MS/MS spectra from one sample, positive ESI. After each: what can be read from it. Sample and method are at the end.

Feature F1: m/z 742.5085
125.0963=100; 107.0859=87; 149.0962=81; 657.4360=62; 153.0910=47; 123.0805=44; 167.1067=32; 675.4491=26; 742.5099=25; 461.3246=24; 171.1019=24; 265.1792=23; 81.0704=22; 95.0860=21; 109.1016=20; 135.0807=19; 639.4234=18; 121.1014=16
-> Nigericin, COC1CC(CC2CCC(C)C(C(C)C(=O)O)O2)OC2(OC(C)(C3CCC(C)(C4OC(C5OC(O)(CO)C(C)CC5C)CC4C)O3)CC2C)C1C or a close isomer (C40H68O11, [M+NH4]+). Confidence 0.93. Observed at 15.7 min.
Possible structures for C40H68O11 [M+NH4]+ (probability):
Nigericin, COC1CC(CC2CCC(C)C(C(C)C(=O)O)O2)OC2(OC(C)(C3CCC(C)(C4OC(C5OC(O)(CO)C(C)CC5C)CC4C)O3)CC2C)C1C, p=0.40
Abierixin, COC1CC(CC(O)CCC(C)C=C(C)C(=O)O)OC2(OC(C)(C3CCC(C)(C4OC(C5OC(O)(CO)C(C)CC5C)CC4C)O3)CC2C)C1C, p=0.12
CC1CC(C)C(O)(CO)OC1C1CC(C)C(C2(C)CCC(C3(C)CC(C)C4(OC(CC5CCC(C)C(C(C)C(=O)O)O5)CC(CO)C4C)O3)O2)O1, p=0.04
something else, p=0.44
Peak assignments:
742.5099: C40H72NO11+ precursor
675.4491: C39H63O9+ (loss of CH9NO2)
657.4360: C39H61O8+ (loss of CH11NO3)
171.1019: C9H15O3+
167.1067: C10H15O2+
153.0910: C9H13O2+
149.0962: C10H13O+
135.0807: C9H11O+
125.0963: C8H13O+
123.0805: C8H11O+
121.1014: C9H13+
109.1016: C8H13+
107.0859: C8H11+
95.0860: C7H11+
81.0704: C6H9+

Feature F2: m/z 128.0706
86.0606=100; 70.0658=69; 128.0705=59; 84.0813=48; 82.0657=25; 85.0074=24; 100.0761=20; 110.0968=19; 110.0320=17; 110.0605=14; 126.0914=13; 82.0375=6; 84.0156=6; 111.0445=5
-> Ion formula C6H10NO2+; adduct and structure open. Confidence 0.99. Observed at 15.9 min.
Peak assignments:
128.0705: C6H10NO2+ precursor
111.0445: C6H7O2+ (loss of NH3)
110.0605: C6H8NO+ (loss of H2O)
100.0761: C5H10NO+ (loss of CO)
86.0606: C4H8NO+ (loss of C2H2O)
84.0813: C5H10N+ (loss of CO2)
82.0657: C5H8N+ (loss of CH2O2)
70.0658: C4H8N+ (loss of C2H2O2)

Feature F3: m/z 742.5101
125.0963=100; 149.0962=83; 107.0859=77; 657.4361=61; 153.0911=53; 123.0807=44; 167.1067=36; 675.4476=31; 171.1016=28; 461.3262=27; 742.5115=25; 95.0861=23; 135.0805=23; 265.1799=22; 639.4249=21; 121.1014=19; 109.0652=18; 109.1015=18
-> Nigericin, COC1CC(CC2CCC(C)C(C(C)C(=O)O)O2)OC2(OC(C)(C3CCC(C)(C4OC(C5OC(O)(CO)C(C)CC5C)CC4C)O3)CC2C)C1C or a close isomer (C40H68O11, [M+NH4]+). Confidence 0.93. Observed at 15.6 min.
Possible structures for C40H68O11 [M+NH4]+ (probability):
Nigericin, COC1CC(CC2CCC(C)C(C(C)C(=O)O)O2)OC2(OC(C)(C3CCC(C)(C4OC(C5OC(O)(CO)C(C)CC5C)CC4C)O3)CC2C)C1C, p=0.40
Abierixin, COC1CC(CC(O)CCC(C)C=C(C)C(=O)O)OC2(OC(C)(C3CCC(C)(C4OC(C5OC(O)(CO)C(C)CC5C)CC4C)O3)CC2C)C1C, p=0.12
CC1CC(C)C(O)(CO)OC1C1CC(C)C(C2(C)CCC(C3(C)CC(C)C4(OC(CC5CCC(C)C(C(C)C(=O)O)O5)CC(CO)C4C)O3)O2)O1, p=0.04
something else, p=0.44
Peak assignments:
742.5115: C40H72NO11+ precursor
675.4476: C39H63O9+ (loss of CH9NO2)
657.4361: C39H61O8+ (loss of CH11NO3)
639.4249: C39H59O7+ (loss of CH13NO4)
461.3262: C28H45O5+
265.1799: C16H25O3+
171.1016: C9H15O3+
167.1067: C10H15O2+
153.0911: C9H13O2+
149.0962: C10H13O+
135.0805: C9H11O+
125.0963: C8H13O+
123.0807: C8H11O+
121.1014: C9H13+
109.1015: C8H13+
109.0652: C7H9O+
107.0859: C8H11+
95.0861: C7H11+

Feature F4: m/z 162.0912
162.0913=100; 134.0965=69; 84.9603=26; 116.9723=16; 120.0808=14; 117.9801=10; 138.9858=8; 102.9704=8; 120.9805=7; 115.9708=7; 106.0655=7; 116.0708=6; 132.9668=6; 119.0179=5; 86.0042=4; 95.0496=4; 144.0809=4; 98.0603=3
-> Ion formula C10H12NO+; adduct and structure open. Confidence 0.92. Observed at 16.0 min.
Peak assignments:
162.0913: C10H12NO+ precursor
144.0809: C10H10N+ (loss of H2O)
134.0965: C9H12N+ (loss of CO)
120.0808: C8H10N+ (loss of C2H2O)
106.0655: C7H8N+ (loss of C3H4O)
98.0603: C5H8NO+ (loss of C5H4)
95.0496: C6H7O+ (loss of C4H5N)

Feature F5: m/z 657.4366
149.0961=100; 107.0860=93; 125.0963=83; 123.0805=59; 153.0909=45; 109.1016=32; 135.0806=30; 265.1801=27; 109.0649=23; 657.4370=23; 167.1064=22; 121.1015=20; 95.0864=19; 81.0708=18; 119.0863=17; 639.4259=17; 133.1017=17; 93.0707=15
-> Formula only (level 4): ion C39H61O8+; adduct uncertain. Observed at 15.5 min.
Peak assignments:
657.4370: C39H61O8+ precursor
639.4259: C39H59O7+ (loss of H2O)
265.1801: C16H25O3+
167.1064: C10H15O2+
153.0909: C9H13O2+
149.0961: C10H13O+
135.0806: C9H11O+
133.1017: C10H13+
125.0963: C8H13O+
123.0805: C8H11O+
121.1015: C9H13+
119.0863: C9H11+
109.1016: C8H13+
109.0649: C7H9O+
107.0860: C8H11+
95.0864: C7H11+
93.0707: C7H9+
81.0708: C6H9+

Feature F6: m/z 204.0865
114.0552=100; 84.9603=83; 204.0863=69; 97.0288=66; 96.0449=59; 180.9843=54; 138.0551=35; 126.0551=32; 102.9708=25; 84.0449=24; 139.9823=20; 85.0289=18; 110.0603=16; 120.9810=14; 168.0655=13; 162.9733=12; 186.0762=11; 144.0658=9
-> Ion formula C8H14NO5+; adduct and structure open. Confidence 1.00. Observed at 15.8 min.
Possible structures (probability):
CC1=NC2C(O1)OC(CO)C(O)C2O as [M+H]+, p=0.20
N-acetylglucosamine, CC(=O)NC1C(O)OC(CO)C(O)C1O as [M+H-H2O]+, p=0.05
something else, p=0.75
Peak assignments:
204.0863: C8H14NO5+ precursor
186.0762: C8H12NO4+ (loss of H2O)
168.0655: C8H10NO3+ (loss of 2 H2O)
144.0658: C6H10NO3+ (loss of C2H4O2)
138.0551: C7H8NO2+ (loss of CH6O3)
126.0551: C6H8NO2+ (loss of C2H6O3)
114.0552: C5H8NO2+ (loss of C3H6O3)
110.0603: C6H8NO+ (loss of C2H6O4)
97.0288: C5H5O2+ (loss of C3H9NO3)
96.0449: C5H6NO+ (loss of C3H8O4)
85.0289: C4H5O2+ (loss of C4H9NO3)
84.0449: C4H6NO+ (loss of C4H8O4)

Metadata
Study design: Streptomyces clavuligerus wild type and strains overexpressing frr, rpsL or rpsL variants (K88E, L90K, R94G) were grown on solid media and extracted with methanol or ethyl acetate. Untargeted LC-MS/MS and molecular networking were used to find specialized metabolites, including ones from silent gene clusters.
Run type: blank
Project: Streptomyces clavuligerus Lab
Repository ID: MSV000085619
